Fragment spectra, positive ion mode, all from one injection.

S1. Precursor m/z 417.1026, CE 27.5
68.9978, int 11 (C3HO2+); 70.0657, int 9; 85.0289, int 30 (C4H5O2+); 86.0969, int 24; 87.0082, int 9 (C3H3O3+); 105.0337, int 9 (C7H5O+); 109.0286, int 13 (C6H5O2+); 119.0493, int 8 (C8H7O+); 123.0440, int 17 (C7H7O2+); 133.0648, int 12 (C9H9O+); 147.0439, int 21 (C9H7O2+); 151.0390, int 46 (C8H7O3+); 163.0388, int 18 (C9H7O3+); 165.0546, int 19 (C9H9O3+); 175.0390, int 19 (C10H7O3+); 181.0491, int 22 (C9H9O4+); 189.0541, int 16 (C11H9O3+); 193.0494, int 100 (C10H9O4+); 205.0489, int 9 (C11H9O4+); 207.0651, int 24 (C11H11O4+); 211.0601, int 50 (C10H11O5+); 213.0543, int 12 (C13H9O3+); 217.0491, int 13 (C12H9O4+); 231.0649, int 22 (C13H11O4+); 235.0597, int 48 (C12H11O5+); 241.0496, int 9 (C14H9O4+); 259.0597, int 40 (C14H11O5+); 277.0700, int 35 (C14H13O6+)
ID: Level 4: C17H21O12+.

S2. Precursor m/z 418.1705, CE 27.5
55.0551, int 55 (C4H7+); 73.0654, int 13 (C4H9O+); 85.0289, int 2; 91.0757, int 21 (C4H11O2+); 121.0283, int 3; 149.0232, int 100 (C8H5O3+); 167.0337, int 2; 221.0804, int 13 (C12H13O4+); 239.0916, int 3
ID: Ion C18H28NO10+, likely [M+NH4]+ of C18H24O10; structure open.

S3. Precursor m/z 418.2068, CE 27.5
93.0703, int 1; 103.0545, int 5 (C8H7+); 107.0494, int 2; 120.0808, int 100; 131.0491, int 3; 149.0594, int 2; 166.0861, int 27 (C9H12NO2+)
ID: Precursor ion composition C19H32NO9+; no structure assigned.

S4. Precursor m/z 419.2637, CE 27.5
55.0551, int 9 (C4H7+); 67.0551, int 11 (C5H7+); 69.0341, int 5 (C4H5O+); 69.0705, int 13 (C5H9+); 71.0498, int 14 (C4H7O+); 79.0547, int 23 (C6H7+); 81.0704, int 100 (C6H9+); 85.0288, int 11 (C4H5O2+); 91.0547, int 11 (C7H7+); 93.0703, int 41 (C7H9+); 95.0859, int 27 (C7H11+); 105.0701, int 29 (C8H9+); 107.0858, int 64 (C8H11+); 109.1014, int 35 (C8H13+); 119.0857, int 40 (C9H11+); 121.1014, int 16 (C9H13+); 123.1169, int 18 (C9H15+); 127.1117, int 14 (C8H15O+); 133.1011, int 33 (C10H13+); 135.1168, int 93 (C10H15+); 143.1065, int 12 (C8H15O2+); 145.1011, int 5; 147.1167, int 22; 149.1325, int 6 (C11H17+); 161.1323, int 8; 203.1793, int 39; 221.1898, int 37 (C15H25O+); 239.2014, int 6
ID: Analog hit: Linarionoside B | CC1=C(CCC(C)OC2OC(CO)C(O)C(O)C2O)C(C)(C)CC(O)C1 | [M+H]+ | delta +44.0262 | +C2H4O. Likely C21H38O8, observed as [M+H]+. Treat the relationship as a lead only.

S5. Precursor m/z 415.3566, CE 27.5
55.0551, int 20 (C4H7+); 57.0706, int 6 (C4H9+); 67.0551, int 9 (C5H7+); 69.0707, int 37 (C5H9+); 79.0547, int 6 (C6H7+); 81.0705, int 43 (C6H9+); 83.0862, int 10 (C6H11+); 85.0653, int 100 (C5H9O+); 91.0536, int 5 (C7H7+); 93.0702, int 28 (C7H9+); 95.0859, int 91 (C7H11+); 97.1012, int 8 (C7H13+); 107.0857, int 47 (C8H11+); 109.1016, int 45 (C8H13+); 111.0808, int 21 (C7H11O+); 119.0860, int 13 (C9H11+); 121.1015, int 49 (C9H13+); 123.1168, int 29 (C9H15+); 131.0862, int 5 (C10H11+); 133.1014, int 8 (C10H13+); 135.1168, int 23 (C10H15+); 137.1325, int 35 (C10H17+); 149.1324, int 27 (C11H17+); 163.1482, int 9 (C12H19+); 205.1947, int 85 (C15H25+); 415.3563, int 88 (C28H47O2+ (precursor))
ID: Composition C28H47O2+; not identified further.

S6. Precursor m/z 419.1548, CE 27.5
57.0707, int 4; 67.0549, int 8 (C5H7+); 69.0342, int 3; 81.0341, int 5 (C5H5O+); 85.0289, int 5 (C4H5O2+); 85.0654, int 13 (C5H9O+); 93.0337, int 1; 97.0289, int 3; 98.9759, int 2; 103.0758, int 11 (C5H11O2+); 109.0285, int 2; 111.0444, int 5 (C6H7O2+); 121.0861, int 7 (C5H13O3+); 127.0389, int 3; 137.0233, int 100 (C7H5O3+); 155.0342, int 4 (C7H7O4+); 163.0387, int 5 (C9H7O3+); 177.0908, int 6 (C11H13O2+); 281.0645, int 2; 299.0757, int 5 (C13H15O8+)
ID: Ion formula probably C18H27O11+.

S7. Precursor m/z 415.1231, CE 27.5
81.0340, int 3; 85.0290, int 1; 97.0289, int 1; 109.0287, int 2; 111.0442, int 3; 127.0387, int 3; 137.0232, int 100 (C7H5O3+); 155.0335, int 2; 281.0634, int 1; 299.0758, int 2
ID: Composition C18H23O11+; not identified further.

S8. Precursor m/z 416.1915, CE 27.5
81.0340, int 1; 85.0288, int 3; 87.0082, int 2; 91.0547, int 4; 97.0288, int 2; 105.0186, int 2; 105.0702, int 33 (C8H9+); 117.0701, int 1; 127.0390, int 2; 131.0856, int 5 (C10H11+); 133.1011, int 100 (C10H13+)
ID: Ion C19H30NO9+, likely [M+NH4]+ of C19H26O9; structure open.
Structure candidates for C19H26O9 [M+NH4]+, most likely first: CC(C)c1ccc(COC2OC(COC(=O)CC(=O)O)C(O)C(O)C2O)cc1 (in silico) 0.16; other 0.84

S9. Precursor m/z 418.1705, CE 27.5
69.0342, int 2; 81.0340, int 6 (C5H5O+); 85.0289, int 2; 93.0338, int 1; 97.0287, int 3; 109.0287, int 4; 111.0443, int 6 (C6H7O2+); 127.0389, int 3; 137.0233, int 100 (C7H5O3+); 155.0337, int 8 (C7H7O4+); 281.0655, int 5; 299.0756, int 9 (C13H15O8+)
ID: Ion C18H28NO10+, likely [M+NH4]+ of C18H24O10; structure open. Class: Fatty Acyls.
Structure candidates for C18H24O10 [M+NH4]+, most likely first: CC(=CCO)COC1OC(COC(=O)c2ccc(O)c(O)c2)C(O)C(O)C1O (in silico) 0.19; other 0.81

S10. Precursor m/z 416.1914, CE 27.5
85.0288, int 1; 91.0546, int 4; 93.0702, int 2; 105.0701, int 10 (C8H9+); 131.0853, int 8 (C10H11+); 133.1011, int 100 (C10H13+); 173.1325, int 2
ID: Ion C19H30NO9+, likely [M+NH4]+ of C19H26O9; structure open.
Structure candidates for C19H26O9 [M+NH4]+, most likely first: CC(C)c1ccc(COC2OC(COC(=O)CC(=O)O)C(O)C(O)C2O)cc1 (in silico) 0.16; other 0.84

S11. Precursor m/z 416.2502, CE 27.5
59.0499, int 1; 69.0706, int 4 (C5H9+); 70.0296, int 2; 86.0969, int 100 (C5H12N+); 87.0557, int 2; 98.0241, int 2; 105.0702, int 3; 113.1077, int 3; 133.0647, int 8 (C9H9O+); 137.0233, int 5 (C7H5O3+); 138.0912, int 6 (C8H12NO+); 141.1021, int 7 (C7H13N2O+); 155.1178, int 6 (C8H15N2O+); 163.0390, int 2; 166.0869, int 2; 183.1128, int 13 (C9H15N2O2+); 189.1231, int 5 (C8H17N2O3+); 194.0807, int 3; 200.1394, int 9 (C9H18N3O2+); 211.1078, int 6 (C10H15N2O3+); 228.1341, int 22 (C10H18N3O3+); 296.1973, int 4; 303.1651, int 1; 341.2174, int 4 (C16H29N4O4+ loss of C2H5NO2)
ID: Ion C18H34N5O6+, likely [M+H]+ of C18H33N5O6; structure open.

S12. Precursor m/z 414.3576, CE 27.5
55.0552, int 37 (C4H7+); 57.0707, int 22 (C4H9+); 58.9267, int 4; 69.0706, int 55 (C5H9+); 71.0861, int 7 (C5H11+); 81.0701, int 6 (C6H9+); 83.0860, int 41 (C6H11+); 97.1018, int 11 (C7H13+); 102.0556, int 7 (C4H8NO2+); 104.0709, int 100 (C4H10NO2+); 111.1172, int 8 (C8H15+); 142.9000, int 5; 165.9903, int 7; 204.9386, int 5; 298.8128, int 5; 396.3477, int 8 (C24H46NO3+ loss of H2O)
ID: Composition C24H48NO4+; not identified further.

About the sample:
Study organism: Alsophila spinulosa
Instrument: Q Exactive
Dataset: Reference metabolome of Alsophila spinulosa, several tissues, redundant spectra removed
